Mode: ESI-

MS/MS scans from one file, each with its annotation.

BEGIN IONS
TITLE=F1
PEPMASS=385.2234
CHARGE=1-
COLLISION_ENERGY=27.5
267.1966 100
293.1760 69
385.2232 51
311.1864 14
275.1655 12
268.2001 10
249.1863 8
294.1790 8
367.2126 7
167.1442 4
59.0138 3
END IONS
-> Ion formula C20H33O7-; adduct and structure open.
Peak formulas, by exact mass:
  385.2232: C20H33O7- (precursor)
  367.2126: C20H31O6-
  311.1864: C17H27O5-
  293.1760: C17H25O4-
  275.1655: C17H23O3-
  267.1966: C16H27O3-
  249.1863: C16H25O2-

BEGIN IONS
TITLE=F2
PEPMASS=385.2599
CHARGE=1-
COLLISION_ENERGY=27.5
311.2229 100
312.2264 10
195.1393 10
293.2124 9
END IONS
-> Ion formula C21H37O6-; adduct and structure open. Class: Fatty Acyls.
Peak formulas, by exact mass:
  311.2229: C18H31O4-
  293.2124: C18H29O3-
  195.1393: C12H19O2-

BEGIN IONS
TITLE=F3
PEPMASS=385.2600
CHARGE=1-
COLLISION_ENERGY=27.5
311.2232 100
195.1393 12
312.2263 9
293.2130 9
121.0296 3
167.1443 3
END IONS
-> Ion formula C21H37O6-; adduct and structure open. Class: Fatty Acyls.
Peak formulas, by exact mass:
  311.2232: C18H31O4-
  293.2130: C18H29O3-
  195.1393: C12H19O2-

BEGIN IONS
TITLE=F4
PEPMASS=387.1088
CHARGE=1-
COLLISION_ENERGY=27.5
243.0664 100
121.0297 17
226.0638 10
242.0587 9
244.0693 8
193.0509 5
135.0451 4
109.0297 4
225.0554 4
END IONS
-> C20H19O8-; most likely C20H20O8 as [M-H]-. No structure assigned.
Peak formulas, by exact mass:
  243.0664: C14H11O4-
  193.0509: C10H9O4-
  135.0451: C8H7O2-
  121.0297: C7H5O2-
  109.0297: C6H5O2-

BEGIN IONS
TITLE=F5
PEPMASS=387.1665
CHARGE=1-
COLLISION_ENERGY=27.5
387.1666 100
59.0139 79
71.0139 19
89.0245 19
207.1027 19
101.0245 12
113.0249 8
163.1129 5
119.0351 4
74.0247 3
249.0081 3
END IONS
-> C18H27O9-; most likely C18H28O9 as [M-H]-. No structure assigned. Class: Fatty Acyls.
Candidates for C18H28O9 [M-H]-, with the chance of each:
  12:4+3O fatty acyl hexoside, O=C(O)CC1CCC(=O)C1CC=CCCOC1OC(CO)C(O)C(O)C1O 0.30
  CC=CC(CC1C(=O)CCC1CC(=O)O)OC1OC(CO)C(O)C(O)C1O 0.07
  beta-Glucopyranosyl-11-hydroxyjasmonic acid, CC(C=CCC1C(=O)CCC1CC(=O)O)OC1OC(CO)C(O)C(O)C1O 0.05
  O=C(O)CC1CCC(=O)C1CC=CCCOC1C(CO)OC(O)C(O)C1O 0.04
  CCC=CCC1C(=O)CC(OC2OC(CO)C(O)C(O)C2O)C1CC(=O)O 0.04
  other 0.50
Peak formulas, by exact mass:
  387.1666: C18H27O9- (precursor)
  207.1027: C12H15O3-
  163.1129: C11H15O-
  119.0351: C4H7O4-
  113.0249: C5H5O3-
  101.0245: C4H5O3-
  89.0245: C3H5O3-
  71.0139: C3H3O2-
  59.0139: C2H3O2-

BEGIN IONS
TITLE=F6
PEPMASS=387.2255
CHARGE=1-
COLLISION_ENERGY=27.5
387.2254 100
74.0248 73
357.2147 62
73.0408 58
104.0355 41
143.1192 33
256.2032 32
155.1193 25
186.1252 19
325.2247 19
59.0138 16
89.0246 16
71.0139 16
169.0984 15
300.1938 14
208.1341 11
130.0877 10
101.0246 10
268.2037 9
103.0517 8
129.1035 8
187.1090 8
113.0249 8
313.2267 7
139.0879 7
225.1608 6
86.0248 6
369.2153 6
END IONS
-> C17H31N4O6-; most likely C17H32N4O6 as [M-H]-. No structure assigned. Class: Polypeptides.
Peak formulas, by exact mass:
  387.2254: C17H31N4O6- (precursor)
  369.2153: C17H29N4O5-
  357.2147: C16H29N4O5-
  325.2247: C16H29N4O3-
  300.1938: C14H26N3O4-
  268.2037: C14H26N3O2-
  256.2032: C13H26N3O2-
  225.1608: C12H21N2O2-
  208.1341: C12H18NO2-
  187.1090: C8H15N2O3-
  186.1252: C8H16N3O2-
  169.0984: C8H13N2O2-
  155.1193: C8H15N2O-
  143.1192: C7H15N2O-
  139.0879: C7H11N2O-
  130.0877: C6H12NO2-
  129.1035: C6H13N2O-
  113.0249: C5H5O3-
  104.0355: C3H6NO3-
  103.0517: C3H7N2O2-
  101.0246: C4H5O3-
  89.0246: C3H5O3-
  86.0248: C3H4NO2-
  74.0248: C2H4NO2-
  73.0408: C2H5N2O-
  71.0139: C3H3O2-
  59.0138: C2H3O2-

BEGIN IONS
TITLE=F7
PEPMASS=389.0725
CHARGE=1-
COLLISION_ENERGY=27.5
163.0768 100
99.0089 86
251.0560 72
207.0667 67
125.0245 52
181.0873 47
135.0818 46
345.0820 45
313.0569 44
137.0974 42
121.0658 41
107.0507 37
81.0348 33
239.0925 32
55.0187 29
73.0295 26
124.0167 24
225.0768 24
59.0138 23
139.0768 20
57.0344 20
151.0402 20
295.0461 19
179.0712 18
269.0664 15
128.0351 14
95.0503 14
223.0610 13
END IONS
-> C15H17O12-; most likely C15H18O12 as [M-H]-. No structure assigned. Class: Carboxylic acids and derivatives.
Peak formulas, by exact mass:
  313.0569: C13H13O9-
  295.0461: C13H11O8-
  269.0664: C12H13O7-
  251.0560: C12H11O6-
  239.0925: C12H15O5-
  225.0768: C11H13O5-
  223.0610: C11H11O5-
  207.0667: C11H11O4-
  181.0873: C10H13O3-
  179.0712: C10H11O3-
  163.0768: C10H11O2-
  151.0402: C8H7O3-
  139.0768: C8H11O2-
  137.0974: C9H13O-
  135.0818: C9H11O-
  125.0245: C6H5O3-
  124.0167: C6H4O3-•
  121.0658: C8H9O-
  107.0507: C7H7O-
  99.0089: C4H3O3-
  95.0503: C6H7O-
  81.0348: C5H5O-
  73.0295: C3H5O2-
  59.0138: C2H3O2-
  57.0344: C3H5O-
  55.0187: C3H3O-

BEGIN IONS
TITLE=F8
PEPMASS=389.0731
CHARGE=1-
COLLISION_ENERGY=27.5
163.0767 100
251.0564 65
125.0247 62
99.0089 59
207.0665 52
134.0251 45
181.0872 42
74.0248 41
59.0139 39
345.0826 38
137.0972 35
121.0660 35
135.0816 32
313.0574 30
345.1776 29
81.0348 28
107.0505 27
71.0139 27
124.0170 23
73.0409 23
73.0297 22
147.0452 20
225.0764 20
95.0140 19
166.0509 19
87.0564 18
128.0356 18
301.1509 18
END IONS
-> C15H17O12-; most likely C15H18O12 as [M-H]-. No structure assigned. Class: Carboxylic acids and derivatives.
Peak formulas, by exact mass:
  345.0826: C14H17O10-
  313.0574: C13H13O9-
  251.0564: C12H11O6-
  225.0764: C11H13O5-
  207.0665: C11H11O4-
  181.0872: C10H13O3-
  163.0767: C10H11O2-
  147.0452: C9H7O2-
  137.0972: C9H13O-
  135.0816: C9H11O-
  125.0247: C6H5O3-
  124.0170: C6H4O3-•
  121.0660: C8H9O-
  107.0505: C7H7O-
  99.0089: C4H3O3-
  95.0140: C5H3O2-
  81.0348: C5H5O-
  73.0297: C3H5O2-
  71.0139: C3H3O2-
  59.0139: C2H3O2-

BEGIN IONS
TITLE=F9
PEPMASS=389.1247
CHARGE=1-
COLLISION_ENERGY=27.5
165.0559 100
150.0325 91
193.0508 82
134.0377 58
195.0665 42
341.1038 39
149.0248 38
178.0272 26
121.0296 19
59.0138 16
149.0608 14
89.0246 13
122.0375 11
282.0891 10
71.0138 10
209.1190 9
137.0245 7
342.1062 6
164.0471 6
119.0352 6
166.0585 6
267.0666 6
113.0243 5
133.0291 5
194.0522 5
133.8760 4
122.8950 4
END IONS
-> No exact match. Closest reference: 3-methoxy-4-[2-methoxy-4-(1,2,3-trihydroxypropyl)phenoxy]benzoic acid, COc1cc(C(=O)O)ccc1Oc1ccc(C(O)C(O)CO)cc1OC ([M-H]- 363.1085), shifted by +26.0157 (+C2H2). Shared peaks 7, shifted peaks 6. Likely C20H22O8, observed as [M-H]-. Likely change: C2H2 more (two carbons and a double bond). Treat the relationship as a lead only.
Peak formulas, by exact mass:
  341.1038: C19H17O6-
  195.0665: C10H11O4-
  193.0508: C10H9O4-
  178.0272: C9H6O4-•
  165.0559: C9H9O3-
  150.0325: C8H6O3-•
  149.0608: C9H9O2-
  149.0248: C8H5O3-
  134.0377: C8H6O2-•
  122.0375: C7H6O2-•
  121.0296: C7H5O2-

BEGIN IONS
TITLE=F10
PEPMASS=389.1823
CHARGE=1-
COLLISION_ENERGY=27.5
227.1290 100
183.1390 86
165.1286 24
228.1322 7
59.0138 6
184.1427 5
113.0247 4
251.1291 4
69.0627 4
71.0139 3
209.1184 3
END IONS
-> C18H29O9-; most likely C18H30O9 as [M-H]-. No structure assigned.
Peak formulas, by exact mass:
  227.1290: C12H19O4-
  183.1390: C11H19O2-
  165.1286: C11H17O-
  59.0138: C2H3O2-

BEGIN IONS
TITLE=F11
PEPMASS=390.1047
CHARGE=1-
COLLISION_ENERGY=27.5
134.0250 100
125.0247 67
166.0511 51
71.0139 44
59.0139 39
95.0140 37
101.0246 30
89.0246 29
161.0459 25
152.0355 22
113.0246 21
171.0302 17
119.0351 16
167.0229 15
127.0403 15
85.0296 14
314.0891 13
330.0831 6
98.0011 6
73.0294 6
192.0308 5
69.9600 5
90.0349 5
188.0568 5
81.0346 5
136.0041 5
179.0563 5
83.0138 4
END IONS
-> Best ion formula, uncertain: C15H20NO11-.
Peak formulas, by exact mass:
  330.0831: C13H16NO9-
  314.0891: C13H16NO8-
  192.0308: C9H6NO4-
  188.0568: C7H10NO5-
  179.0563: C6H11O6-
  171.0302: C7H7O5-
  167.0229: C7H5NO4-•
  166.0511: C8H8NO3-
  161.0459: C6H9O5-
  152.0355: C7H6NO3-
  134.0250: C7H4NO2-
  127.0403: C6H7O3-
  125.0247: C6H5O3-
  119.0351: C4H7O4-
  113.0246: C5H5O3-
  101.0246: C4H5O3-
  95.0140: C5H3O2-
  90.0349: C6H4N-
  89.0246: C3H5O3-
  85.0296: C4H5O2-
  83.0138: C4H3O2-
  81.0346: C5H5O-
  73.0294: C3H5O2-
  71.0139: C3H3O2-
  59.0139: C2H3O2-

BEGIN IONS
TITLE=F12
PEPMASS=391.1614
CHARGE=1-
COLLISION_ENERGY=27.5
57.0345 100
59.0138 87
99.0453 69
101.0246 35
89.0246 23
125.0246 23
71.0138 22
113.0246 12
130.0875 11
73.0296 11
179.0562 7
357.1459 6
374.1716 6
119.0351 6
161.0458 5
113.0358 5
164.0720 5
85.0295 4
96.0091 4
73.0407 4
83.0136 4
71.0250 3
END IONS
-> C17H27O10-; most likely C17H28O10 as [M-H]-. No structure assigned. Class: Saccharolipids.
Candidates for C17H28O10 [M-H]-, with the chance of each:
  CC(C)=CCOC1OC(COC(=O)CC(C)(O)CC(=O)O)C(O)C(O)C1O (in silico) 0.08
  C=CC(C)(C)OC1OC(COC(=O)CC(C)(O)CC(=O)O)C(O)C(O)C1O (in silico) 0.07
  other 0.85
Peak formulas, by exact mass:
  179.0562: C6H11O6-
  161.0458: C6H9O5-
  125.0246: C6H5O3-
  119.0351: C4H7O4-
  113.0246: C5H5O3-
  101.0246: C4H5O3-
  99.0453: C5H7O2-
  89.0246: C3H5O3-
  85.0295: C4H5O2-
  73.0296: C3H5O2-
  71.0138: C3H3O2-
  59.0138: C2H3O2-
  57.0345: C3H5O-

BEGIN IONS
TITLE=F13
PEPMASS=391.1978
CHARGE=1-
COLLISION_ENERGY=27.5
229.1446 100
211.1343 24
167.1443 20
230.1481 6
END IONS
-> C18H31O9-; most likely C18H32O9 as [M-H]-. No structure assigned.
Candidates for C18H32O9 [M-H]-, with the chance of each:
  O=C(O)CCCCCCCCCCC(=O)OC1OC(CO)C(O)C(O)C1O (in silico) 0.16
  other 0.84
Peak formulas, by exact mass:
  229.1446: C12H21O4-
  211.1343: C12H19O3-
  167.1443: C11H19O-

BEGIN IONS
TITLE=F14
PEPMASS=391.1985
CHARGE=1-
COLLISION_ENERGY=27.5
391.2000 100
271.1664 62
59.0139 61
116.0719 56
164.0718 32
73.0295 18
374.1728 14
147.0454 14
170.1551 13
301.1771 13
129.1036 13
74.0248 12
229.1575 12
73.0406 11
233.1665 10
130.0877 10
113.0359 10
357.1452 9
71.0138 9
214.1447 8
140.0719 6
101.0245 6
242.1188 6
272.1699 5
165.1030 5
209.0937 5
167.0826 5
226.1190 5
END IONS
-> Formula C19H28N4O5 ([M-H]-), rings plus double bonds: 8. No structure assigned.
Peak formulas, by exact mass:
  391.2000: C19H27N4O5- (precursor)
  374.1728: C19H24N3O5-
  271.1664: C13H23N2O4-
  242.1188: C15H16NO2-
  233.1665: C14H21N2O-
  214.1447: C11H20NO3-
  209.0937: C10H13N2O3-
  170.1551: C10H20NO-
  167.0826: C8H11N2O2-
  165.1030: C9H13N2O-
  164.0718: C9H10NO2-
  147.0454: C9H7O2-
  140.0719: C7H10NO2-
  130.0877: C6H12NO2-
  129.1036: C6H13N2O-
  116.0719: C5H10NO2-
  113.0359: C4H5N2O2-
  101.0245: C4H5O3-
  74.0248: C2H4NO2-
  73.0406: C2H5N2O-
  73.0295: C3H5O2-
  71.0138: C3H3O2-
  59.0139: C2H3O2-

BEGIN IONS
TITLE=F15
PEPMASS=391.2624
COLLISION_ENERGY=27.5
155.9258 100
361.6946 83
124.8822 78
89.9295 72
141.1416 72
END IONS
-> No confident match or formula.

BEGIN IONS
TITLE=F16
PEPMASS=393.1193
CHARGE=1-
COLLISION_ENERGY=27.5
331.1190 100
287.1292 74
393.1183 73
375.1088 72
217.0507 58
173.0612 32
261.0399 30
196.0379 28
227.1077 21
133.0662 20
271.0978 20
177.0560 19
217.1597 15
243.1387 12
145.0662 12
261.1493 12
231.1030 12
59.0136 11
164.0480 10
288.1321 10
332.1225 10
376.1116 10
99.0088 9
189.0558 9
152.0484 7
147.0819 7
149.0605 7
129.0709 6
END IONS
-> C19H21O9-; most likely C19H22O9 as [M-H]-. No structure assigned.
Peak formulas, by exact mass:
  393.1183: C19H21O9- (precursor)
  375.1088: C19H19O8-
  331.1190: C18H19O6-
  287.1292: C17H19O4-
  271.0978: C16H15O4-
  261.1493: C16H21O3-
  243.1387: C16H19O2-
  231.1030: C14H15O3-
  227.1077: C15H15O2-
  217.0507: C12H9O4-
  196.0379: C9H8O5-•
  189.0558: C11H9O3-
  177.0560: C10H9O3-
  173.0612: C11H9O2-
  149.0605: C9H9O2-
  147.0819: C10H11O-
  145.0662: C10H9O-
  133.0662: C9H9O-
  129.0709: C10H9-
  99.0088: C4H3O3-
  59.0136: C2H3O2-

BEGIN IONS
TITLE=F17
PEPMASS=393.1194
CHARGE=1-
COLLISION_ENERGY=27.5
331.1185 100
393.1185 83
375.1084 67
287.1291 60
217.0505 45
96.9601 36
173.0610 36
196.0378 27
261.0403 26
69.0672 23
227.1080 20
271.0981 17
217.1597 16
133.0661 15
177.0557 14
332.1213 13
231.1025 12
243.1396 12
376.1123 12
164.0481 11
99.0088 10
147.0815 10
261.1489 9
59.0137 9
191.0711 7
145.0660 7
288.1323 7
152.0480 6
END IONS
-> C19H21O9-; most likely C19H22O9 as [M-H]-. No structure assigned.
Peak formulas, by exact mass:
  393.1185: C19H21O9- (precursor)
  375.1084: C19H19O8-
  331.1185: C18H19O6-
  287.1291: C17H19O4-
  271.0981: C16H15O4-
  261.0403: C13H9O6-
  243.1396: C16H19O2-
  231.1025: C14H15O3-
  227.1080: C15H15O2-
  217.0505: C12H9O4-
  196.0378: C9H8O5-•
  191.0711: C11H11O3-
  177.0557: C10H9O3-
  173.0610: C11H9O2-
  164.0481: C9H8O3-•
  147.0815: C10H11O-
  145.0660: C10H9O-
  133.0661: C9H9O-
  99.0088: C4H3O3-
  59.0137: C2H3O2-

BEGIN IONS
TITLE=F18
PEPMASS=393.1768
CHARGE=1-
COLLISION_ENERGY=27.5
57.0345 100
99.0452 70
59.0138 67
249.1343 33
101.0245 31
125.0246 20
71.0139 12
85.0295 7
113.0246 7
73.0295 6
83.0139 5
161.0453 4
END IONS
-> Ion formula C17H29O10-; adduct and structure open. Class: Saccharolipids.
Peak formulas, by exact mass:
  249.1343: C11H21O6-
  161.0453: C6H9O5-
  125.0246: C6H5O3-
  113.0246: C5H5O3-
  101.0245: C4H5O3-
  99.0452: C5H7O2-
  85.0295: C4H5O2-
  83.0139: C4H3O2-
  73.0295: C3H5O2-
  71.0139: C3H3O2-
  59.0138: C2H3O2-
  57.0345: C3H5O-

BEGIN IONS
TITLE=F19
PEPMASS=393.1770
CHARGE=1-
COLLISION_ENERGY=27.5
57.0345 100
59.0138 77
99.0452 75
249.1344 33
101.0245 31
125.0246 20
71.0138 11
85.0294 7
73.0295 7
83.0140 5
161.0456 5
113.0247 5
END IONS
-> Ion formula C17H29O10-; adduct and structure open. Class: Saccharolipids.
Peak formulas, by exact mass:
  249.1344: C11H21O6-
  161.0456: C6H9O5-
  125.0246: C6H5O3-
  113.0247: C5H5O3-
  101.0245: C4H5O3-
  99.0452: C5H7O2-
  85.0294: C4H5O2-
  83.0140: C4H3O2-
  73.0295: C3H5O2-
  71.0138: C3H3O2-
  59.0138: C2H3O2-
  57.0345: C3H5O-

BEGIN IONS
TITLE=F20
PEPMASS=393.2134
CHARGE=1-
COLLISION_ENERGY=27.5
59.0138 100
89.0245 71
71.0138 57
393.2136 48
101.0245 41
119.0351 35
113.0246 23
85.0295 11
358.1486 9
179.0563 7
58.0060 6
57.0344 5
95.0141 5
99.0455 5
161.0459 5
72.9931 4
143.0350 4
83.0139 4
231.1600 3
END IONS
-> Ion formula C18H33O9-; adduct and structure open.
Peak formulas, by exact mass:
  393.2136: C18H33O9- (precursor)
  179.0563: C6H11O6-
  161.0459: C6H9O5-
  119.0351: C4H7O4-
  113.0246: C5H5O3-
  101.0245: C4H5O3-
  99.0455: C5H7O2-
  95.0141: C5H3O2-
  89.0245: C3H5O3-
  85.0295: C4H5O2-
  72.9931: C2HO3-
  71.0138: C3H3O2-
  59.0138: C2H3O2-
  57.0344: C3H5O-

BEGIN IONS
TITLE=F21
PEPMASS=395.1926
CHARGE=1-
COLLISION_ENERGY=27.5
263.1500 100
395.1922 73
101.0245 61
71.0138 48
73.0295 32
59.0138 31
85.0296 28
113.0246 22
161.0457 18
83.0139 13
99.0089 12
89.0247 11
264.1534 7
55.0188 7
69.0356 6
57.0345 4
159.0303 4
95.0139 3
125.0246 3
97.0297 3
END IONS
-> Ion formula C17H31O10-; adduct and structure open. Class: Fatty Acyls.
Peak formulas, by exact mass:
  395.1922: C17H31O10- (precursor)
  263.1500: C12H23O6-
  161.0457: C6H9O5-
  159.0303: C6H7O5-
  113.0246: C5H5O3-
  101.0245: C4H5O3-
  99.0089: C4H3O3-
  89.0247: C3H5O3-
  85.0296: C4H5O2-
  83.0139: C4H3O2-
  73.0295: C3H5O2-
  71.0138: C3H3O2-
  69.0356: C4H5O-
  59.0138: C2H3O2-
  57.0345: C3H5O-
  55.0188: C3H3O-

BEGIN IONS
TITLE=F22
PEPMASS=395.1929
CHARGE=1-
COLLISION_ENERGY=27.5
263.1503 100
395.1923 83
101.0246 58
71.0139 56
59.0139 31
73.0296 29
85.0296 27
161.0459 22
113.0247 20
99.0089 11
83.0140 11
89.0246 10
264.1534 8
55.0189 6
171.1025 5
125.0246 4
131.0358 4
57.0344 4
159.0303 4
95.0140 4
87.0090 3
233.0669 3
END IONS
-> Ion formula C17H31O10-; adduct and structure open. Class: Fatty Acyls.
Peak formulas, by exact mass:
  395.1923: C17H31O10- (precursor)
  263.1503: C12H23O6-
  171.1025: C9H15O3-
  161.0459: C6H9O5-
  131.0358: C5H7O4-
  125.0246: C6H5O3-
  113.0247: C5H5O3-
  101.0246: C4H5O3-
  99.0089: C4H3O3-
  89.0246: C3H5O3-
  85.0296: C4H5O2-
  83.0140: C4H3O2-
  73.0296: C3H5O2-
  71.0139: C3H3O2-
  59.0139: C2H3O2-
  55.0189: C3H3O-
